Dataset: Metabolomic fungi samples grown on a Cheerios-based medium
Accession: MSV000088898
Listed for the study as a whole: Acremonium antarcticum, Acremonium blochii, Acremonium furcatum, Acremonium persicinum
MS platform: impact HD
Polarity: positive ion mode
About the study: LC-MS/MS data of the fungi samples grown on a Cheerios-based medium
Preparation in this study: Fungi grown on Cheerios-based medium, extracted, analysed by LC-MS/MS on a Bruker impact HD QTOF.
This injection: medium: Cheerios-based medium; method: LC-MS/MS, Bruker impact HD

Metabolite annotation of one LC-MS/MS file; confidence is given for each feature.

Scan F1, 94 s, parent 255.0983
big peaks (40-100%) | 130.064 [C9H8N+ loss of C2H7NO5]	131.071	165.066 [C8H9N2O2+ loss of C3H6O3]
mid-size peaks (10-40%) | 119.073	160.060 [C6H10NO4+ loss of C5H5NO]	166.067	195.077 [C9H11N2O3+ loss of C2H4O2]
small peaks (0-10%) | 79.052	97.064 [C6H9O+ loss of C5H6N2O4]	123.079	132.057	137.097 [C9H13O+ loss of C2H2N2O4]	148.037	148.063	172.991	177.066 [C9H9N2O2+ loss of C2H6O3]	179.112	202.076	234.952
What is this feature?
Ion formula C11H15N2O5+; adduct and structure open.

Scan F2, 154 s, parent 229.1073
big peaks (40-100%) | 157.049 [C7H9O4+ loss of C4H8O]
mid-size peaks (10-40%) | 105.071	123.079	139.039 [C7H7O3+ loss of C4H10O2]	151.075 [C9H11O2+ loss of C2H6O3]	229.109 [precursor]
small peaks (0-10%) | 68.996	83.048 [C5H7O+ loss of C6H10O4]	91.055 [C7H7+ loss of C4H10O5]	106.070	107.086 [C8H11+ loss of C3H6O5]	109.063	111.044 [C6H7O2+ loss of C5H10O3]	111.079 [C7H11O+ loss of C4H6O4]	122.072	123.041	137.059	149.096	153.057	155.037	155.069	158.052	165.091	168.077	169.085	179.070 [C10H11O3+ loss of CH6O2]	182.056	193.085 [C11H13O3+ loss of 2 H2O]
What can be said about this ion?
Likely formula C11H16O5 ([M+H]+, ion C11H17O5+).
Ranked candidates for C11H16O5 [M+H]+: CCC(C)(O)c1oc(=O)cc(OC)c1CO (in silico) 0.15 | none of these 0.85

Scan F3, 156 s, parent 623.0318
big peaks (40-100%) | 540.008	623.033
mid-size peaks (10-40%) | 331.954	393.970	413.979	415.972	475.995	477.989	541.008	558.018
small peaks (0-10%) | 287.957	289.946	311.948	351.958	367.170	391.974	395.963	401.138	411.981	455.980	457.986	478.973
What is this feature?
Not annotated.

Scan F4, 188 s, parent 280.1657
big peaks (40-100%) | 121.076 [C7H9N2+ loss of C7H13NO3]	139.086 [C7H11N2O+ loss of C7H11NO2]	149.071 [C8H9N2O+ loss of C6H13NO2]
mid-size peaks (10-40%) | 123.091	163.049 [C8H7N2O2+ loss of C6H15NO]	234.164	249.067	280.166 [precursor]
small peaks (0-10%) | 86.096 [C5H12N+ loss of C9H10N2O3]	93.071	95.087	122.082	148.112 [C10H14N+ loss of C4H8N2O3]	149.105	151.081	157.065	158.106	164.044	165.066 [C8H9N2O2+ loss of C6H13NO]	174.068	177.053	181.058	184.051	195.063	217.087	219.116	221.078	233.072
What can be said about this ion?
Likely formula C14H21N3O3 ([M+H]+, ion C14H22N3O3+).
Ranked candidates for C14H21N3O3 [M+H]+: Cc1nc(C)c(C(=O)NC(CC(C)C)C(=O)O)nc1C 0.06 | CCC(C)C(NC(=O)c1nc(C)c(C)nc1C)C(=O)O 0.04 | none of these 0.90

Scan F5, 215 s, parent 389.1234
big peaks (40-100%) | 275.055 [C14H11O6+ loss of C6H10O2]	286.049	290.042	304.059	305.065 [C15H13O7+ loss of C5H8O]
mid-size peaks (10-40%) | 232.038	259.060 [C14H11O5+ loss of C6H10O3]	260.031	276.057	285.040 [C15H9O6+ loss of C5H12O2]	287.051	289.035 [C14H9O7+ loss of C6H12O]	291.047	301.107 [C17H17O5+ loss of C3H4O3]	303.050 [C15H11O7+ loss of C5H10O]	306.070	329.103 [C18H17O6+ loss of C2H4O2]
small peaks (0-10%) | 97.064 [C6H9O+]	123.082	149.022 [C8H5O3+]	230.058	259.133 [C16H19O3+ loss of C4H2O5]	261.039 [C13H9O6+ loss of C7H12O2]	274.048	296.069	311.091 [C18H15O5+ loss of C2H6O3]	313.072 [C17H13O6+ loss of C3H8O2]	314.079
Annotation?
Likely formula C20H20O8 ([M+H]+, ion C20H21O8+).
Ranked candidates for C20H20O8 [M+H]+: COc1c(O)c2c3c(c(O)cc(C)c3c1O)C(=O)C(O)(C(C)(C)C(C)=O)C2=O 0.14 | Isomer of aurantionone, COc1c(O)c2c3c(c(C)cc(O)c3c1O)C(=O)C(O)(C(C)(C)C(C)=O)C2=O 0.14 | peniciherqueinone, COc1c(O)c2c3c(c1O)C(=O)C1(O)C(=C3C(C)=C(O)C2=O)OC(C)C1(C)C 0.04 | none of these 0.68

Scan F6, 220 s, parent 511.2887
big peaks (40-100%) | 120.081 [C8H10N+]
mid-size peaks (10-40%) | 219.149 [C13H19N2O+]	247.145 [C14H19N2O2+]	265.156 [C14H21N2O3+]	267.150 [C17H19N2O+]
small peaks (0-10%) | 72.081 [C4H10N+]	103.055	118.086	121.084	123.044	181.084	193.084	197.079	209.081	220.153	237.111	248.146	266.159	268.154	295.143 [C18H19N2O2+]	296.145	311.147	394.215	403.213	412.225	413.229	433.210	509.256
Which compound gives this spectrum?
Likely formula C28H38N4O5 ([M+H]+, ion C28H39N4O5+). Likely class: Polypeptides.
Ranked candidates for C28H38N4O5 [M+H]+: CC(C)C(N)C(=O)NC(Cc1ccccc1)C(=O)NC(Cc1ccccc1)C(=O)NC(C(=O)O)C(C)C (in silico) 0.20 | Bilaid A, CC(C)C(NC(=O)C(N)Cc1ccccc1)C(=O)NC(C(=O)NC(Cc1ccccc1)C(=O)O)C(C)C 0.05 | none of these 0.75

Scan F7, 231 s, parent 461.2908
big peaks (40-100%) | 265.158	283.169 [C19H23O2+ loss of C8H18O4]
mid-size peaks (10-40%) | 123.081	131.087	133.099	137.058	145.100 [C11H13+]	157.101 [C12H13+]	159.118	237.162 [C18H21+]	247.150	249.164 [C19H21+]	266.163	267.175 [C19H23O+ loss of C8H18O5]	279.206	284.172	285.185 [C19H25O2+ loss of C8H16O4]	301.182	313.217 [C21H29O2+ loss of C6H12O4]	409.272	425.270 [C27H37O4+ loss of 2 H2O]	443.279 [C27H39O5+ loss of H2O]
small peaks (0-10%) | 157.065 [C11H9O+]	161.133 [C12H17+]	193.074	209.095	407.260 [C27H35O3+ loss of 3 H2O]	427.285
Identity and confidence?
Ion formula C27H41O6+; adduct and structure open.

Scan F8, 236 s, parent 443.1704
big peaks (40-100%) | 191.070 [C11H11O3+]	209.081	217.050 [C12H9O4+]	259.061 [C14H11O5+ loss of C10H16O3]	271.060 [C15H11O5+ loss of C9H16O3]
mid-size peaks (10-40%) | 210.083	260.064	272.064	297.077 [C17H13O5+ loss of C7H14O3]	353.137 [C21H21O5+ loss of C3H6O3]	381.133 [C22H21O6+ loss of C2H6O2]	425.161 [C24H25O7+ loss of H2O]
small peaks (0-10%) | 93.072	121.101	123.044	137.057	147.080 [C10H11O+]	192.073	217.086 [C13H13O3+]	218.051	235.095	237.108	285.079	354.141	363.122	382.139	407.152	426.164
What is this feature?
Ion formula C24H27O8+; adduct and structure open.
